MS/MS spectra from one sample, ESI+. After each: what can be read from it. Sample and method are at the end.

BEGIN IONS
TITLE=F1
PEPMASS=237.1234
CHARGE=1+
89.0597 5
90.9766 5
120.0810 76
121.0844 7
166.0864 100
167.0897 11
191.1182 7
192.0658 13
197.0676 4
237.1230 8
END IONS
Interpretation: Composition C12H17N2O3+; not identified further. Class: Carboxylic acids and derivatives. Retention time: 56 s.
Structure candidates for C12H16N2O3 [M+H]+, most likely first: Ala-phe, CC(N)C(=O)NC(Cc1ccccc1)C(=O)O: 0.29 | 2-(ethylcarbamoylamino)-3-phenylpropanoic acid, CCNC(=O)NC(Cc1ccccc1)C(=O)O: 0.08 | beta-Ala-Phe, NCCC(=O)NC(Cc1ccccc1)C(=O)O: 0.03 | other: 0.60
Annotated peaks: 237.1230: C12H17N2O3+ precursor | 192.0658: C10H10NO3+ (C2H7N lost) | 191.1182: C11H15N2O+ (CH2O2 lost) | 166.0864: C9H12NO2+ (C3H5NO lost) | 120.0810: C8H10N+

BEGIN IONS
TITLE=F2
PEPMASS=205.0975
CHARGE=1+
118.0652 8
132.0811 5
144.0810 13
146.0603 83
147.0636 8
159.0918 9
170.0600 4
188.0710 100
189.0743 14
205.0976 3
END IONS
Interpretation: Level 2: Tryptophan | C11H12N2O2 | [M+H]+ | c1cccc2c(CC(N)C(=O)O)c[nH]c12 Could also be O=C(O)CNCc1c[nH]c2ccccc12. Class: Organoheterocyclic compounds > Indoles and derivatives. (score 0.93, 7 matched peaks). Retention time: 57 s.
Annotated peaks: 205.0976: C11H13N2O2+ precursor | 188.0710: C11H10NO2+ (NH3 lost) | 170.0600: C11H8NO+ (H2O + NH3 lost) | 159.0918: C10H11N2+ (CH2O2 lost) | 146.0603: C9H8NO+ (C2H5NO lost) | 144.0810: C10H10N+ (CH3NO2 lost) | 132.0811: C9H10N+ (C2H3NO2 lost) | 118.0652: C8H8N+ (C3H5NO2 lost)

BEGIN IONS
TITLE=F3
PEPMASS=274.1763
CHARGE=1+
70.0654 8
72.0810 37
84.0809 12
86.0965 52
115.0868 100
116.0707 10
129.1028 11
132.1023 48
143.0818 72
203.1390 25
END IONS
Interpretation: Likely formula C12H23N3O4 ([M+H]+, ion C12H24N3O4+). Retention time: 58 s.
Annotated peaks: 203.1390: C9H19N2O3+ (C3H5NO lost) | 143.0818: C6H11N2O2+ | 132.1023: C6H14NO2+ | 129.1028: C6H13N2O+ | 116.0707: C5H10NO2+ | 115.0868: C5H11N2O+ | 86.0965: C5H12N+ | 84.0809: C5H10N+ | 72.0810: C4H10N+ | 70.0654: C4H8N+

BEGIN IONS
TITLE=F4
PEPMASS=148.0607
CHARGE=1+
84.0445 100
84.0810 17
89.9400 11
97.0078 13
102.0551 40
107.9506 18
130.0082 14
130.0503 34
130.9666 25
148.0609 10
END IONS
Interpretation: glutamic acid, NC(CCC(=O)O)C(=O)O; C5H9NO4, [M+H]+. No standard was run. Class: Carboxylic acids and derivatives. Retention time: 68 s.
Structure candidates for C5H9NO4 [M+H]+, most likely first: glutamic acid, NC(CCC(=O)O)C(=O)O: 0.92 | other: 0.08
Annotated peaks: 148.0609: C5H10NO4+ precursor | 130.0503: C5H8NO3+ (H2O lost) | 102.0551: C4H8NO2+ (CH2O2 lost) | 84.0445: C4H6NO+ (CH2O2 + H2O lost)

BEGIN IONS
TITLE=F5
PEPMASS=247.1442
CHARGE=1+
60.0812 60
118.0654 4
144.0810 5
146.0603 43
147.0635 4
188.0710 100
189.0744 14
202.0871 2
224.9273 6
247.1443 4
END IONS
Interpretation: Neutral formula C14H18N2O2 ([M+H]+); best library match Hypaphorine, SMILES C[N+](C)(C)C(Cc1c[nH]c2ccccc12)C(=O)[O-]. (Organic acids and derivatives > Carboxylic acids and derivatives). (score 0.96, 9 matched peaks). Retention time: 88 s.
Annotated peaks: 247.1443: C14H19N2O2+ precursor | 188.0710: C11H10NO2+ (C3H9N lost) | 146.0603: C9H8NO+ | 144.0810: C10H10N+ | 118.0654: C8H8N+ (piece *c1c[nH]c2ccccc12) | 60.0812: C3H10N+ protonated trimethylamine

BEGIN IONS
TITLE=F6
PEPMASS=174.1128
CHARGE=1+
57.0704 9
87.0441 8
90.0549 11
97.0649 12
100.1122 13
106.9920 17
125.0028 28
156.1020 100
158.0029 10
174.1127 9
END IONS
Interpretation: Composition C8H16NO3+; not identified further. Retention time: 90 s.
Annotated peaks: 174.1127: C8H16NO3+ precursor | 156.1020: C8H14NO2+ (H2O lost) | 100.1122: C6H14N+ (C2H2O3 lost) | 97.0649: C6H9O+ (C2H7NO2 lost) | 90.0549: C3H8NO2+ (C5H8O lost) | 87.0441: C4H7O2+ (C4H9NO lost) | 57.0704: C4H9+

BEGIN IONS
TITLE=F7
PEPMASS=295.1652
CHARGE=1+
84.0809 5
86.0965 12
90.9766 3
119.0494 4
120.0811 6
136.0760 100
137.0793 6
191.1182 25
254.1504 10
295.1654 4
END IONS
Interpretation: Level 3: C15H22N2O4 | [M+H]+ | H-Tyr-Leu-OH or isomer | CC(C)CC(NC(=O)C(N)Cc1ccc(O)cc1)C(=O)O The spectrum does not separate it from H-Tyr-Ile-OH (CCC(C)C(NC(=O)C(N)Cc1ccc(O)cc1)C(=O)O). Belongs to Organic acids and derivatives > Carboxylic acids and derivatives. Retention time: 94 s.
Annotated peaks: 295.1654: C15H23N2O4+ precursor | 136.0760: C8H10NO+ | 120.0811: C8H10N+ | 119.0494: C8H7O+ | 86.0965: C5H12N+ | 84.0809: C5H10N+

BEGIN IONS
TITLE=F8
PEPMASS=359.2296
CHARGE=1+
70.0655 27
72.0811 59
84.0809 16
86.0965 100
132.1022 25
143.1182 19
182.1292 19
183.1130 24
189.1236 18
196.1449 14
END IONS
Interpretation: Likely formula C16H30N4O5 ([M+H]+, ion C16H31N4O5+). Retention time: 109 s.
Annotated peaks: 196.1449: C10H18N3O+ | 189.1236: C8H17N2O3+ | 183.1130: C9H15N2O2+ | 182.1292: C9H16N3O+ | 143.1182: C7H15N2O+ | 132.1022: C6H14NO2+ | 86.0965: C5H12N+ | 84.0809: C5H10N+ | 72.0811: C4H10N+ | 70.0655: C4H8N+

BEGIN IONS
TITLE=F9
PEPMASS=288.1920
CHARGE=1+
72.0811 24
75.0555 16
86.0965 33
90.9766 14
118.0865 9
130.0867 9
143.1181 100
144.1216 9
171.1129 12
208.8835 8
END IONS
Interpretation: Likely formula C13H25N3O4 ([M+H]+, ion C13H26N3O4+). Retention time: 112 s.
Structure candidates for C13H25N3O4 [M+H]+, most likely first: Gly-Ile-Val, CCC(C)C(NC(=O)CN)C(=O)NC(C(=O)O)C(C)C: 0.21 | Gly-Leu-Val, CC(C)CC(NC(=O)CN)C(=O)NC(C(=O)O)C(C)C: 0.10 | other: 0.69
Annotated peaks: 171.1129: C8H15N2O2+ | 143.1181: C7H15N2O+ | 130.0867: C6H12NO2+ | 118.0865: C5H12NO2+ | 86.0965: C5H12N+ | 75.0555: C2H7N2O+ | 72.0811: C4H10N+

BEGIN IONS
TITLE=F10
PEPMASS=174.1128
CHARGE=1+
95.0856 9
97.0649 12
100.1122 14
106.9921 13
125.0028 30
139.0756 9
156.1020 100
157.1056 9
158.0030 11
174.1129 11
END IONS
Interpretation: Likely formula C8H15NO3 ([M+H]+, ion C8H16NO3+). Retention time: 112 s.
Annotated peaks: 174.1129: C8H16NO3+ precursor | 156.1020: C8H14NO2+ (H2O lost) | 139.0756: C8H11O2+ (H2O + NH3 lost) | 100.1122: C6H14N+ (C2H2O3 lost) | 97.0649: C6H9O+ (C2H7NO2 lost) | 95.0856: C7H11+ (CH5NO3 lost)

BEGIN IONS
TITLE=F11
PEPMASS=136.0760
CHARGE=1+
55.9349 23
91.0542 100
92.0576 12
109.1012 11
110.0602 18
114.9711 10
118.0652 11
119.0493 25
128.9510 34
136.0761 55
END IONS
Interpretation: Composition C8H10NO+; not identified further. Retention time: 120 s.
Annotated peaks: 136.0761: C8H10NO+ precursor | 119.0493: C8H7O+ (NH3 lost) | 118.0652: C8H8N+ (H2O lost) | 110.0602: C6H8NO+ (C2H2 lost) | 91.0542: C7H7+ (CH3NO lost)

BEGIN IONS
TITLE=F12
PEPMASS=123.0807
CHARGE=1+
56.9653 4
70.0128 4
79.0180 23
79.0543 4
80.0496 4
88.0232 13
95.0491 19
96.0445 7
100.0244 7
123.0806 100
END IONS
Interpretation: Likely formula C8H10O ([M+H]+, ion C8H11O+). Retention time: 124 s.
Annotated peaks: 123.0806: C8H11O+ precursor | 95.0491: C6H7O+ (C2H4 lost) | 79.0543: C6H7+ (C2H4O lost) | 79.0180: C5H3O+ (C3H8 lost)

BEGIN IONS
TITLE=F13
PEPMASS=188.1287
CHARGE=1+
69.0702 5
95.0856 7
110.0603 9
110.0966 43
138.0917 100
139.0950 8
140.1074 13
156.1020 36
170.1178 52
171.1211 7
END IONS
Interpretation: Likely formula C9H17NO3 ([M+H]+, ion C9H18NO3+). Retention time: 134 s.
Annotated peaks: 170.1178: C9H16NO2+ (H2O lost) | 156.1020: C8H14NO2+ (CH4O lost) | 140.1074: C8H14NO+ (CH4O2 lost) | 138.0917: C8H12NO+ (CH6O2 lost) | 110.0966: C7H12N+ (C2H6O3 lost) | 110.0603: C6H8NO+ (C3H10O2 lost) | 95.0856: C7H11+ (C2H7NO3 lost) | 69.0702: C5H9+

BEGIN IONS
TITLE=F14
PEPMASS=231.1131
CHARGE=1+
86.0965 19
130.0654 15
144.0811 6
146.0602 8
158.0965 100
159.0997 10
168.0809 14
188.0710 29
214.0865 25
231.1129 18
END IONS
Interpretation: [M+H]+, C13H14N2O2, CC1NC(C(=O)O)Cc2c1[nH]c1ccccc21, Tetrahydroharman-3-carboxylic acid [level 2]. Compound class: Harmala alkaloids. Retention time: 137 s.
Annotated peaks: 231.1129: C13H15N2O2+ precursor | 214.0865: C13H12NO2+ (NH3 lost) | 188.0710: C11H10NO2+ (C2H5N lost) | 168.0809: C12H10N+ (CH5NO2 lost) | 158.0965: C11H12N+ (C2H3NO2 lost) | 146.0602: C9H8NO+ (C4H7NO lost) | 144.0811: C10H10N+ (C3H5NO2 lost) | 130.0654: C9H8N+ indolylmethyl (quinolinium)

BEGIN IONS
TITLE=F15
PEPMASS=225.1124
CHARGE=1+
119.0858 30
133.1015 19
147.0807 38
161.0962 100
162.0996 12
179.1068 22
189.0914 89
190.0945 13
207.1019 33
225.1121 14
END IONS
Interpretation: Composition C12H17O4+; not identified further. Retention time: 142 s.
Annotated peaks: 225.1121: C12H17O4+ precursor | 207.1019: C12H15O3+ (H2O lost) | 189.0914: C12H13O2+ (2 H2O lost) | 179.1068: C11H15O2+ (CH2O2 lost) | 161.0962: C11H13O+ (CH2O2 + H2O lost) | 147.0807: C10H11O+ (C2H6O3 lost) | 133.1015: C10H13+ (C2H4O4 lost) | 119.0858: C9H11+

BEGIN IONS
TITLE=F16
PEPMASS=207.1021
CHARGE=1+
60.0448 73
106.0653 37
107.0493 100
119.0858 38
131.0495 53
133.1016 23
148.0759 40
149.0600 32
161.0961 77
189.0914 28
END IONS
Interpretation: Likely formula C12H14O3 ([M+H]+, ion C12H15O3+). Retention time: 143 s.
Annotated peaks: 189.0914: C12H13O2+ (H2O lost) | 161.0961: C11H13O+ (CH2O2 lost) | 149.0600: C9H9O2+ (C3H6O lost) | 133.1016: C10H13+ (C2H2O3 lost) | 131.0495: C9H7O+ (C3H8O2 lost) | 119.0858: C9H11+ (C3H4O3 lost) | 107.0493: C7H7O+

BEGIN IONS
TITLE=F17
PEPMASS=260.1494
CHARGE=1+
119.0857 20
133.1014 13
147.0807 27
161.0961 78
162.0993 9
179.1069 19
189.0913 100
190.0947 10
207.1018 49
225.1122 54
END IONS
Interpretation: Likely formula C12H18O5 ([M+NH4]+, ion C12H22NO5+). Retention time: 145 s.
Annotated peaks: 225.1122: C12H17O4+ (H2O + NH3 lost) | 207.1018: C12H15O3+ (2 H2O + NH3 lost) | 189.0913: C12H13O2+ (H9NO3 lost) | 179.1069: C11H15O2+ (CH7NO3 lost) | 161.0961: C11H13O+ (CH9NO4 lost) | 147.0807: C10H11O+ | 133.1014: C10H13+ | 119.0857: C9H11+

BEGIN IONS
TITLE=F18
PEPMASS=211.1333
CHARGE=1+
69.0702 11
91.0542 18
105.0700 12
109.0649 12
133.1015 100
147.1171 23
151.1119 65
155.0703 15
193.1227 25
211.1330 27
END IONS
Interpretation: Jasmonic acid, C12H18O3, [M+H]+, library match (level 2). SMILES CCC=CCC1C(=O)CCC1CC(=O)O. (Fatty Acyls). Retention time: 147 s.
Annotated peaks: 211.1330: C12H19O3+ precursor | 193.1227: C12H17O2+ (H2O lost) | 155.0703: C8H11O3+ (piece *CC1C(=O)CCC1CC(=O)O) | 151.1119: C10H15O+ (piece *C1CCC(=O)C1CC=CCC) | 147.1171: C11H15+ (CH2O2 + H2O lost) | 133.1015: C10H13+ (C2H6O3 lost) | 109.0649: C7H9O+ | 105.0700: C8H9+ | 91.0542: C7H7+ | 69.0702: C5H9+ (piece *CC=CCC)

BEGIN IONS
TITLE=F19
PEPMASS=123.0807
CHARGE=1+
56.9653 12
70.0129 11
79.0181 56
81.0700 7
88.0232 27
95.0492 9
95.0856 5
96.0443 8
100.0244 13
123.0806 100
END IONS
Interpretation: Likely formula C8H10O ([M+H]+, ion C8H11O+). Retention time: 148 s.
Annotated peaks: 123.0806: C8H11O+ precursor | 95.0856: C7H11+ (CO lost) | 95.0492: C6H7O+ (C2H4 lost) | 81.0700: C6H9+ (C2H2O lost) | 79.0181: C5H3O+ (C3H8 lost)

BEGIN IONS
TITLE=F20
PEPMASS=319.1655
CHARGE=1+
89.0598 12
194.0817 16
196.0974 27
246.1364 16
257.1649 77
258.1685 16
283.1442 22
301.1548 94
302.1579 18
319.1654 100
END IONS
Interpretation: Likely formula C17H22N2O4 ([M+H]+, ion C17H23N2O4+). Retention time: 173 s.
Annotated peaks: 319.1654: C17H23N2O4+ precursor | 301.1548: C17H21N2O3+ (H2O lost) | 283.1442: C17H19N2O2+ (2 H2O lost) | 257.1649: C16H21N2O+ (CH2O3 lost) | 246.1364: C14H18N2O2+• | 196.0974: C10H14NO3+ | 194.0817: C10H12NO3+

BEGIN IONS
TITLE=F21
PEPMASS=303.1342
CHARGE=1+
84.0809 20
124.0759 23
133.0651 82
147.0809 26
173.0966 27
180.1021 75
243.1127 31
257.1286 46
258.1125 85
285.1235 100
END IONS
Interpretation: Composition C16H19N2O4+; not identified further. Retention time: 178 s.
Annotated peaks: 285.1235: C16H17N2O3+ (H2O lost) | 258.1125: C15H16NO3+ (CH3NO lost) | 257.1286: C15H17N2O2+ (CH2O2 lost) | 243.1127: C14H15N2O2+ (C2H4O2 lost) | 180.1021: C10H14NO2+ | 173.0966: C12H13O+ | 147.0809: C10H11O+ | 133.0651: C9H9O+ | 124.0759: C7H10NO+ | 84.0809: C5H10N+

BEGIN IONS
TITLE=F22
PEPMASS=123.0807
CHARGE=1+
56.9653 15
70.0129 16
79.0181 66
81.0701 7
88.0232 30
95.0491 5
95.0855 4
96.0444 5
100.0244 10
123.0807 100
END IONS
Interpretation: Likely formula C8H10O ([M+H]+, ion C8H11O+). Retention time: 186 s.
Annotated peaks: 123.0807: C8H11O+ precursor | 95.0855: C7H11+ (CO lost) | 95.0491: C6H7O+ (C2H4 lost) | 81.0701: C6H9+ (C2H2O lost) | 79.0181: C5H3O+ (C3H8 lost)

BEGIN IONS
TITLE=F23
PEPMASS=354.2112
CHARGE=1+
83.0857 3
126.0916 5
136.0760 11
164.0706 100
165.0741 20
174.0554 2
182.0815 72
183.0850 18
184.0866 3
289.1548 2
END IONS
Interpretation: Unassigned. Retention time: 200 s.

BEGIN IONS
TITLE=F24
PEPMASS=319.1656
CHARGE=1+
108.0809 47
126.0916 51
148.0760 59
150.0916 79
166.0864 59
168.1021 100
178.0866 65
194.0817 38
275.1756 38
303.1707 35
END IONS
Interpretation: Likely formula C17H22N2O4 ([M+H]+, ion C17H23N2O4+). Retention time: 202 s.
Annotated peaks: 275.1756: C16H23N2O2+ (CO2 lost) | 194.0817: C10H12NO3+ | 178.0866: C10H12NO2+ | 168.1021: C9H14NO2+ | 166.0864: C9H12NO2+ | 150.0916: C9H12NO+ | 148.0760: C9H10NO+ | 126.0916: C7H12NO+ | 108.0809: C7H10N+

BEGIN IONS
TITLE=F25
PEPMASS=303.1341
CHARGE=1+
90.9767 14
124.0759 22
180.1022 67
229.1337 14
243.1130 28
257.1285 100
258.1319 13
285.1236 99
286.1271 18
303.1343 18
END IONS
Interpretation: Composition C16H19N2O4+; not identified further. Retention time: 209 s.
Annotated peaks: 303.1343: C16H19N2O4+ precursor | 285.1236: C16H17N2O3+ (H2O lost) | 257.1285: C15H17N2O2+ (CH2O2 lost) | 243.1130: C14H15N2O2+ (C2H4O2 lost) | 229.1337: C14H17N2O+ (C2H2O3 lost) | 180.1022: C10H14NO2+ | 124.0759: C7H10NO+

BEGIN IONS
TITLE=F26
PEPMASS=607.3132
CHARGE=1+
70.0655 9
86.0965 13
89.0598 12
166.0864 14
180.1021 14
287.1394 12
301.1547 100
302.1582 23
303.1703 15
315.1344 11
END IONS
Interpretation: Likely formula C33H42N4O7 ([M+H]+, ion C33H43N4O7+). Class: Tetrapyrroles and derivatives. Retention time: 209 s.
Annotated peaks: 315.1344: C17H19N2O4+ | 303.1703: C17H23N2O3+ | 301.1547: C17H21N2O3+ | 287.1394: C16H19N2O3+ | 180.1021: C10H14NO2+ | 166.0864: C9H12NO2+ | 86.0965: C5H12N+ | 70.0655: C4H8N+

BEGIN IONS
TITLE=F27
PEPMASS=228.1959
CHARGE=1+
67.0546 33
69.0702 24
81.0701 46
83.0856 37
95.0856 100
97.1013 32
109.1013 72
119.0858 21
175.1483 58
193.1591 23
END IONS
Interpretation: Composition C13H26NO2+; not identified further. Class: Fatty Acyls. Retention time: 236 s.
Annotated peaks: 193.1591: C13H21O+ (H2O + NH3 lost) | 175.1483: C13H19+ (2 H2O + NH3 lost) | 119.0858: C9H11+ | 109.1013: C8H13+ | 97.1013: C7H13+ | 95.0856: C7H11+ | 83.0856: C6H11+ | 81.0701: C6H9+ | 69.0702: C5H9+ | 67.0546: C5H7+

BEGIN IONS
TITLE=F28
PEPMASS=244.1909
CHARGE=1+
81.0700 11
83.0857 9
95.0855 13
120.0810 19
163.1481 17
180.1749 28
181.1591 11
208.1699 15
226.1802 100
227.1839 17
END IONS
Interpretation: Likely formula C13H25NO3 ([M+H]+, ion C13H26NO3+). Retention time: 238 s.
Structure candidates for C13H25NO3 [M+H]+, most likely first: 13-amino-13-oxotridecanoic acid, NC(=O)CCCCCCCCCCCC(=O)O (in silico): 0.08 | N-Undecanoylglycine, CCCCCCCCCCC(=O)NCC(=O)O: 0.07 | other: 0.85
Annotated peaks: 226.1802: C13H24NO2+ (H2O lost) | 208.1699: C13H22NO+ (2 H2O lost) | 181.1591: C12H21O+ (CH5NO2 lost) | 180.1749: C12H22N+ (CH2O2 + H2O lost) | 163.1481: C12H19+ (CH7NO3 lost) | 120.0810: C8H10N+ | 95.0855: C7H11+ | 83.0857: C6H11+ | 81.0700: C6H9+

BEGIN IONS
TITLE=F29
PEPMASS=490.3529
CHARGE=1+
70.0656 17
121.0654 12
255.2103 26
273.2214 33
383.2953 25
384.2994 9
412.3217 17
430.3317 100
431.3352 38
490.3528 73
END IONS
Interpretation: Likely formula C29H47NO5 ([M+H]+, ion C29H48NO5+). Class: Steroids and steroid derivatives. Retention time: 240 s.
Structure candidates for C29H47NO5 [M+H]+, most likely first: CC(=O)OC1CC(CO)CNC12OC1CC3C4CCC5CC(O)CCC5(C)C4CCC3(C)C1C2C (in silico): 0.15 | CC(=O)OC1CCC2(C)C(CCC3C2CCC2(C)C3CC3OC4(NCC(CO)CC4O)C(C)C32)C1 (in silico): 0.03 | other: 0.82
Annotated peaks: 490.3528: C29H48NO5+ precursor | 430.3317: C27H44NO3+ (C2H4O2 lost) | 412.3217: C27H42NO2+ (C2H6O3 lost) | 383.2953: C26H39O2+ | 273.2214: C19H29O+ | 255.2103: C19H27+ | 121.0654: C8H9O+ | 70.0656: C4H8N+

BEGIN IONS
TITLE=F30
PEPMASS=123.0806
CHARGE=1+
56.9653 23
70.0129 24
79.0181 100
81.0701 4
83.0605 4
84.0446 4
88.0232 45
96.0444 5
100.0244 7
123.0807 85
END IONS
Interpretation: Likely formula C8H10O ([M+H]+, ion C8H11O+). Retention time: 241 s.
Annotated peaks: 123.0807: C8H11O+ precursor | 79.0181: C5H3O+ (C3H8 lost)

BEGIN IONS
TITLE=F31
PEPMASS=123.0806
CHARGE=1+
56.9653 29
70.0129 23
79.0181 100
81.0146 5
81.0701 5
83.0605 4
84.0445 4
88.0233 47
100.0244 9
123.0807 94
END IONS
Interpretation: Likely formula C8H10O ([M+H]+, ion C8H11O+). Retention time: 252 s.
Annotated peaks: 123.0807: C8H11O+ precursor | 81.0701: C6H9+ (C2H2O lost) | 79.0181: C5H3O+ (C3H8 lost)

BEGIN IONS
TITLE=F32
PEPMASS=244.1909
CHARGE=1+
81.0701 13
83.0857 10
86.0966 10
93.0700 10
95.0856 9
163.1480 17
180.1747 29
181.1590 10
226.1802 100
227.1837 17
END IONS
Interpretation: Composition C13H26NO3+; not identified further. Class: Fatty Acyls. Retention time: 254 s.
Annotated peaks: 226.1802: C13H24NO2+ (H2O lost) | 181.1590: C12H21O+ (CH5NO2 lost) | 180.1747: C12H22N+ (CH2O2 + H2O lost) | 163.1480: C12H19+ (CH7NO3 lost) | 95.0856: C7H11+ | 93.0700: C7H9+ | 86.0966: C5H12N+ | 83.0857: C6H11+ | 81.0701: C6H9+

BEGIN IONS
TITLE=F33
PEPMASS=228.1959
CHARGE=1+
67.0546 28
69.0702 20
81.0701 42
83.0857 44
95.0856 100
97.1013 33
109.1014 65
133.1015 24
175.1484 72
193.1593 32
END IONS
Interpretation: Composition C13H26NO2+; not identified further. Class: Fatty Acyls. Retention time: 257 s.
Annotated peaks: 193.1593: C13H21O+ (H2O + NH3 lost) | 175.1484: C13H19+ (2 H2O + NH3 lost) | 133.1015: C10H13+ (C3H13NO2 lost) | 109.1014: C8H13+ | 97.1013: C7H13+ | 95.0856: C7H11+ | 83.0857: C6H11+ | 81.0701: C6H9+ | 69.0702: C5H9+ | 67.0546: C5H7+

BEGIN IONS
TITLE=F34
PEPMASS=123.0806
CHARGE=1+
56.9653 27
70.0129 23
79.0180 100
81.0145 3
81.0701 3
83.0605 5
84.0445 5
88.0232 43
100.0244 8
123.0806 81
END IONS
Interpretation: Likely formula C8H10O ([M+H]+, ion C8H11O+). Retention time: 264 s.
Annotated peaks: 123.0806: C8H11O+ precursor | 79.0180: C5H3O+ (C3H8 lost)

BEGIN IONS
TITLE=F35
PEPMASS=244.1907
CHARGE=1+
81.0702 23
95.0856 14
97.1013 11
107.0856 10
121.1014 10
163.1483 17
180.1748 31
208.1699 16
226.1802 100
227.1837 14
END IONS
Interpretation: Likely formula C13H25NO3 ([M+H]+, ion C13H26NO3+). Class: Fatty Acyls. Retention time: 264 s.
Structure candidates for C13H25NO3 [M+H]+, most likely first: 13-amino-13-oxotridecanoic acid, NC(=O)CCCCCCCCCCCC(=O)O (in silico): 0.21 | other: 0.79
Annotated peaks: 226.1802: C13H24NO2+ (H2O lost) | 208.1699: C13H22NO+ (2 H2O lost) | 180.1748: C12H22N+ (CH2O2 + H2O lost) | 163.1483: C12H19+ (CH7NO3 lost) | 121.1014: C9H13+ | 107.0856: C8H11+ | 97.1013: C7H13+ | 95.0856: C7H11+ | 81.0702: C6H9+

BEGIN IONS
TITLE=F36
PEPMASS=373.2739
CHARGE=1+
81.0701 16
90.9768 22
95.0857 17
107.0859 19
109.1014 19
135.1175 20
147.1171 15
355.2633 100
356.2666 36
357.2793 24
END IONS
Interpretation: Composition C24H37O3+; not identified further. Class: Steroids and steroid derivatives. Retention time: 267 s.
Annotated peaks: 355.2633: C24H35O2+ (H2O lost) | 147.1171: C11H15+ | 135.1175: C10H15+ | 109.1014: C8H13+ | 107.0859: C8H11+ | 95.0857: C7H11+ | 81.0701: C6H9+

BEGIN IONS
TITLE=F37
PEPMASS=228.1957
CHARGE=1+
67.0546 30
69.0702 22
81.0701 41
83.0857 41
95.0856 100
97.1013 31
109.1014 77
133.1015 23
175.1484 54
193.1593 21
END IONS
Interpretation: Composition C13H26NO2+; not identified further. Class: Fatty Acyls. Retention time: 268 s.
Annotated peaks: 193.1593: C13H21O+ (H2O + NH3 lost) | 175.1484: C13H19+ (2 H2O + NH3 lost) | 133.1015: C10H13+ (C3H13NO2 lost) | 109.1014: C8H13+ | 97.1013: C7H13+ | 95.0856: C7H11+ | 83.0857: C6H11+ | 81.0701: C6H9+ | 69.0702: C5H9+ | 67.0546: C5H7+

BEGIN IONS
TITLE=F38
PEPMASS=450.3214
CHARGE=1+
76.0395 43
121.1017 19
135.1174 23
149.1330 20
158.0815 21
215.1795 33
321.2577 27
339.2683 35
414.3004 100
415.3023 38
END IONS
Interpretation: [M+H]+ of C26H43NO5: Glycoursodeoxycholic acid, CC(CCC(=O)NCC(=O)O)C1CCC2C3C(O)CC4CC(O)CCC4(C)C3CCC12C, or an isomer much like it. Class: Steroids and steroid derivatives. Retention time: 272 s.
Structure candidates for C26H43NO5 [M+H]+, most likely first: Glycoursodeoxycholic acid, CC(CCC(=O)NCC(=O)O)C1CCC2C3C(O)CC4CC(O)CCC4(C)C3CCC12C: 0.39 | glycodeoxycholic acid, CC(CCC(=O)NCC(=O)O)C1CCC2C3CCC4CC(O)CCC4(C)C3CC(O)C12C: 0.06 | Glycohyodeoxycholic acid, CC(CCC(=O)NCC(=O)O)C1CCC2C3CC(O)C4CC(O)CCC4(C)C3CCC12C: 0.05 | other: 0.50
Annotated peaks: 414.3004: C26H40NO3+ (2 H2O lost) | 339.2683: C24H35O+ | 321.2577: C24H33+ | 215.1795: C16H23+ | 158.0815: C7H12NO3+ | 149.1330: C11H17+ | 135.1174: C10H15+ | 121.1017: C9H13+ | 76.0395: C2H6NO2+

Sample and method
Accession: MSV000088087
